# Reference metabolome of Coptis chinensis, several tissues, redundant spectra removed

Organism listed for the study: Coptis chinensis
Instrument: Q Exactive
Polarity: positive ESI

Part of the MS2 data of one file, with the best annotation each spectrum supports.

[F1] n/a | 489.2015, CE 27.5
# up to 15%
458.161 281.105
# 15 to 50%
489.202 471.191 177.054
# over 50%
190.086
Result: Composition C28H29N2O6+; not identified further. (p = 0.95).
Annotated peaks: m/z 177.054 C10H9O3+; m/z 190.086 C11H12NO2+; m/z 458.161 C27H24NO6+; m/z 471.191 C28H27N2O5+; m/z 489.202 C28H29N2O6+ (precursor)

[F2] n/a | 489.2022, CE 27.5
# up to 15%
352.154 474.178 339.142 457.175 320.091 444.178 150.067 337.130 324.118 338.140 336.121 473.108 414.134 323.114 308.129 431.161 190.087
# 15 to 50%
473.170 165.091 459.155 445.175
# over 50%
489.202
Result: Composition C28H29N2O6+; not identified further. (p = 0.98).
Annotated peaks: m/z 150.067 C9H10O2+•; m/z 165.091 C10H13O2+; m/z 190.087 C11H12NO2+; m/z 308.129 C19H18NO3+; m/z 320.091 C19H14NO4+; m/z 337.130 C20H19NO4+•; m/z 338.140 C20H20NO4+; m/z 352.154 C21H22NO4+; m/z 414.134 C25H20NO5+; m/z 431.161 C25H23N2O5+; m/z 445.175 C26H25N2O5+; m/z 457.175 C27H25N2O5+; m/z 459.155 C26H23N2O6+; m/z 473.170 C27H25N2O6+; m/z 474.178 C27H26N2O6+•; m/z 489.202 C28H29N2O6+ (precursor)

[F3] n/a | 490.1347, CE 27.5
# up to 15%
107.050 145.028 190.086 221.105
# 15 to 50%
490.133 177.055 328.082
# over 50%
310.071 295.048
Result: Ion formula probably C23H24NO11+. (p = 0.51).
Annotated peaks: m/z 107.050 C7H7O+; m/z 145.028 C9H5O2+; m/z 177.055 C10H9O3+; m/z 190.086 C11H12NO2+; m/z 295.048 C16H9NO5+•; m/z 310.071 C17H12NO5+; m/z 328.082 C17H14NO6+; m/z 490.133 C23H24NO11+ (precursor)

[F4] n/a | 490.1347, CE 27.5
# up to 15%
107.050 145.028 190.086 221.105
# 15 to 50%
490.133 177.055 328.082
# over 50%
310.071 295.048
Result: Ion formula probably C23H24NO11+. (p = 0.51).
Annotated peaks: m/z 107.050 C7H7O+; m/z 145.028 C9H5O2+; m/z 177.055 C10H9O3+; m/z 190.086 C11H12NO2+; m/z 295.048 C16H9NO5+•; m/z 310.071 C17H12NO5+; m/z 328.082 C17H14NO6+; m/z 490.133 C23H24NO11+ (precursor)

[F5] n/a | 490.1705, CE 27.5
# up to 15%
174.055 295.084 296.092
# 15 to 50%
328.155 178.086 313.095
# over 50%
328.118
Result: Composition C24H28NO10+; not identified further. (p = 0.96).
Annotated peaks: m/z 174.055 C10H8NO2+; m/z 178.086 C10H12NO2+; m/z 296.092 C17H14NO4+; m/z 313.095 C17H15NO5+•; m/z 328.118 C18H18NO5+; m/z 328.155 C19H22NO4+

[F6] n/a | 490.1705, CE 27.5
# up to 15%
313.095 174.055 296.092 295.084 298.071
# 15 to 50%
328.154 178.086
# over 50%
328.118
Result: Composition C24H28NO10+; not identified further. (p = 0.96).
Annotated peaks: m/z 174.055 C10H8NO2+; m/z 178.086 C10H12NO2+; m/z 296.092 C17H14NO4+; m/z 298.071 C16H12NO5+; m/z 313.095 C17H15NO5+•; m/z 328.118 C18H18NO5+; m/z 328.154 C19H22NO4+

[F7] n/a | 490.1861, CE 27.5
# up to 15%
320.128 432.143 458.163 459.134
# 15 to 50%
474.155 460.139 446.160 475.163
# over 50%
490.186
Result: Composition C28H28NO7+; not identified further. (p = 0.97).
Annotated peaks: m/z 320.128 C20H18NO3+; m/z 432.143 C25H22NO6+; m/z 446.160 C26H24NO6+; m/z 460.139 C26H22NO7+; m/z 474.155 C27H24NO7+; m/z 475.163 C27H25NO7+•; m/z 490.186 C28H28NO7+ (precursor)

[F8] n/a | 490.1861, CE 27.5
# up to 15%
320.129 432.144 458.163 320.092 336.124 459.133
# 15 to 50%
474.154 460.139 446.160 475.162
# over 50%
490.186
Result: Composition C28H28NO7+; not identified further. (p = 0.97).
Annotated peaks: m/z 320.092 C19H14NO4+; m/z 320.129 C20H18NO3+; m/z 336.124 C20H18NO4+; m/z 432.144 C25H22NO6+; m/z 446.160 C26H24NO6+; m/z 460.139 C26H22NO7+; m/z 474.154 C27H24NO7+; m/z 475.162 C27H25NO7+•; m/z 490.186 C28H28NO7+ (precursor)

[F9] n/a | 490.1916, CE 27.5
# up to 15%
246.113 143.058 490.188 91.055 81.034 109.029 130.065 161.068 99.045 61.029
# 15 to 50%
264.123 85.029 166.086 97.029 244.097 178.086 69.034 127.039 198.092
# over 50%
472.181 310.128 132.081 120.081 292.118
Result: Composition C21H32NO12+; not identified further. (p = 1.00).
Annotated peaks: m/z 61.029 C2H5O2+; m/z 69.034 C4H5O+; m/z 81.034 C5H5O+; m/z 85.029 C4H5O2+; m/z 91.055 C7H7+; m/z 97.029 C5H5O2+; m/z 99.045 C5H7O2+; m/z 109.029 C6H5O2+; m/z 120.081 C8H10N+; m/z 127.039 C6H7O3+; m/z 130.065 C9H8N+; m/z 132.081 C9H10N+; m/z 166.086 C9H12NO2+; m/z 178.086 C10H12NO2+; m/z 198.092 C13H12NO+; m/z 244.097 C14H14NO3+; m/z 246.113 C14H16NO3+; m/z 264.123 C14H18NO4+; m/z 292.118 C15H18NO5+; m/z 310.128 C15H20NO6+; m/z 472.181 C21H30NO11+; m/z 490.188 C21H32NO12+ (precursor)

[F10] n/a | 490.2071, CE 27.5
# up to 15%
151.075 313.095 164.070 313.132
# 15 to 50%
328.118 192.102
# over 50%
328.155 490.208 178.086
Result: Composition C25H32NO9+; not identified further. (p = 0.96).
Annotated peaks: m/z 151.075 C9H11O2+; m/z 164.070 C9H10NO2+; m/z 178.086 C10H12NO2+; m/z 192.102 C11H14NO2+; m/z 328.118 C18H18NO5+; m/z 328.155 C19H22NO4+; m/z 490.208 C25H32NO9+ (precursor)

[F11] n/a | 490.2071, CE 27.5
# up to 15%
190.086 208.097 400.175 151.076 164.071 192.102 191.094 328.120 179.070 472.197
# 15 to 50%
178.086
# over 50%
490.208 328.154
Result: Composition C25H32NO9+; not identified further. (p = 0.96).
Annotated peaks: m/z 151.076 C9H11O2+; m/z 164.071 C9H10NO2+; m/z 178.086 C10H12NO2+; m/z 179.070 C10H11O3+; m/z 190.086 C11H12NO2+; m/z 192.102 C11H14NO2+; m/z 208.097 C11H14NO3+; m/z 328.154 C19H22NO4+; m/z 400.175 C22H26NO6+; m/z 472.197 C25H30NO8+; m/z 490.208 C25H32NO9+ (precursor)

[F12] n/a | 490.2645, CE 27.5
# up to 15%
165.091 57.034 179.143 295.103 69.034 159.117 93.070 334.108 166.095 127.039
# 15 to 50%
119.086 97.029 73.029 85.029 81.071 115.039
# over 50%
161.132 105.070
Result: Ion C23H40NO10+, likely [M+NH4]+ of C23H36O10; structure open. (p = 0.95).
Annotated peaks: m/z 57.034 C3H5O+; m/z 69.034 C4H5O+; m/z 73.029 C3H5O2+; m/z 81.071 C6H9+; m/z 85.029 C4H5O2+; m/z 93.070 C7H9+; m/z 97.029 C5H5O2+; m/z 105.070 C8H9+; m/z 115.039 C5H7O3+; m/z 119.086 C9H11+; m/z 127.039 C6H7O3+; m/z 159.117 C12H15+; m/z 161.132 C12H17+; m/z 165.091 C10H13O2+; m/z 179.143 C12H19O+; m/z 295.103 C11H19O9+

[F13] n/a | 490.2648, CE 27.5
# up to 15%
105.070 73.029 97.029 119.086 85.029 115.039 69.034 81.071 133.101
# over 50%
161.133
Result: Ion C23H40NO10+, likely [M+NH4]+ of C23H36O10; structure open. (p = 0.97).
Annotated peaks: m/z 69.034 C4H5O+; m/z 73.029 C3H5O2+; m/z 81.071 C6H9+; m/z 85.029 C4H5O2+; m/z 97.029 C5H5O2+; m/z 105.070 C8H9+; m/z 115.039 C5H7O3+; m/z 119.086 C9H11+; m/z 133.101 C10H13+; m/z 161.133 C12H17+

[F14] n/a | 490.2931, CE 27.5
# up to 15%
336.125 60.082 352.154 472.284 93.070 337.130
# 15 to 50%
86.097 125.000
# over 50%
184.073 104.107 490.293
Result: LPC 16:3, C24H44NO7P, [M+H]+; lysophosphatidylcholine by its class-specific fragments. The chain is known only by its carbons and double bonds.
Annotated peaks: m/z 60.082 C3H10N+; m/z 86.097 C5H12N+; m/z 93.070 C7H9+; m/z 104.107 C5H14NO+; m/z 125.000 C2H6O4P+; m/z 184.073 C5H15NO4P+; m/z 472.284 C24H43NO6P+; m/z 490.293 C24H45NO7P+ (precursor)

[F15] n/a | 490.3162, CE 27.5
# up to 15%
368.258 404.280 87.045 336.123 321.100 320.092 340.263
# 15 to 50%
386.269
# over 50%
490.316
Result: Formula only (level 4): C28H43NO6, [M+H]+.
Annotated peaks: m/z 87.045 C4H7O2+; m/z 340.263 C23H34NO+; m/z 368.258 C24H34NO2+; m/z 386.269 C24H36NO3+; m/z 404.280 C24H38NO4+; m/z 490.316 C28H44NO6+ (precursor)

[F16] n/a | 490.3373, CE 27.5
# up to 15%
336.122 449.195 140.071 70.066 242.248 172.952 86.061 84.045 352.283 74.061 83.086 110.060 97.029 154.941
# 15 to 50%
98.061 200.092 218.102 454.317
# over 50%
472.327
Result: Ion formula probably C25H48NO8+. (p = 0.88).
Possible structures for C25H47NO8 [M+H]+ (probability): AAL Toxin TC1, CCC(C)C(O)C(CC(C)CCCCCCCCC(O)CN)OC(=O)CC(CC(=O)O)C(=O)O, p=0.19; AAL Toxin TC2, CCC(C)C(OC(=O)CC(CC(=O)O)C(=O)O)C(O)CC(C)CCCCCCCCC(O)CN, p=0.16; CCCCCCCCCCCCCCCC(=O)C(C)(OC1C(N)C(O)OC(CO)C1O)C(=O)O, p=0.05; other, p=0.60
Annotated peaks: m/z 70.066 C4H8N+; m/z 74.061 C3H8NO+; m/z 83.086 C6H11+; m/z 84.045 C4H6NO+; m/z 86.061 C4H8NO+; m/z 97.029 C5H5O2+; m/z 98.061 C5H8NO+; m/z 110.060 C6H8NO+; m/z 140.071 C7H10NO2+; m/z 200.092 C9H14NO4+; m/z 218.102 C9H16NO5+; m/z 242.248 C15H32NO+; m/z 454.317 C25H44NO6+; m/z 472.327 C25H46NO7+

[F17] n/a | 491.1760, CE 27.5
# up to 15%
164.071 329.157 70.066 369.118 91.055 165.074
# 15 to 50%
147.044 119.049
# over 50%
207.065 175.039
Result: Ion C21H31O13+, likely [M+H]+ of C21H30O13; structure open. (p = 0.98).
Possible structures for C21H30O13 [M+H]+ (probability): COc1cc(C=CC(=O)OCC2OC(OCC(O)C(O)CO)C(O)C(O)C2O)cc(OC)c1O (in silico), p=0.20; other, p=0.80
Annotated peaks: m/z 91.055 C7H7+; m/z 119.049 C8H7O+; m/z 147.044 C9H7O2+; m/z 175.039 C10H7O3+; m/z 207.065 C11H11O4+; m/z 369.118 C17H21O9+

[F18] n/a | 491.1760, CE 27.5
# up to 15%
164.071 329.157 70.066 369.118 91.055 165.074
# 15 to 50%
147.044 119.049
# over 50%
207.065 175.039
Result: Ion C21H31O13+, likely [M+H]+ of C21H30O13; structure open. (p = 0.98).
Possible structures for C21H30O13 [M+H]+ (probability): COc1cc(C=CC(=O)OCC2OC(OCC(O)C(O)CO)C(O)C(O)C2O)cc(OC)c1O (in silico), p=0.20; other, p=0.80
Annotated peaks: m/z 91.055 C7H7+; m/z 119.049 C8H7O+; m/z 147.044 C9H7O2+; m/z 175.039 C10H7O3+; m/z 207.065 C11H11O4+; m/z 369.118 C17H21O9+

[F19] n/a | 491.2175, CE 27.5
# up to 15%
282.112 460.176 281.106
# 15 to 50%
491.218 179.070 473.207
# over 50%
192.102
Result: Composition C28H31N2O6+; not identified further. Likely class: Isoquinolines and derivatives. (p = 0.99).
Annotated peaks: m/z 179.070 C10H11O3+; m/z 192.102 C11H14NO2+; m/z 282.112 C17H16NO3+; m/z 460.176 C27H26NO6+; m/z 473.207 C28H29N2O5+; m/z 491.218 C28H31N2O6+ (precursor)

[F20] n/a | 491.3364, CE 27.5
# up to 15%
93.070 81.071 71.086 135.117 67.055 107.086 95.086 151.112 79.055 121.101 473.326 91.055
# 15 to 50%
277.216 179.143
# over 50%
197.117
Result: Ion formula probably C29H47O6+. (p = 0.82).
Annotated peaks: m/z 67.055 C5H7+; m/z 71.086 C5H11+; m/z 79.055 C6H7+; m/z 81.071 C6H9+; m/z 91.055 C7H7+; m/z 93.070 C7H9+; m/z 95.086 C7H11+; m/z 107.086 C8H11+; m/z 121.101 C9H13+; m/z 135.117 C10H15+; m/z 151.112 C10H15O+; m/z 179.143 C12H19O+; m/z 197.117 C11H17O3+; m/z 277.216 C18H29O2+; m/z 473.326 C29H45O5+
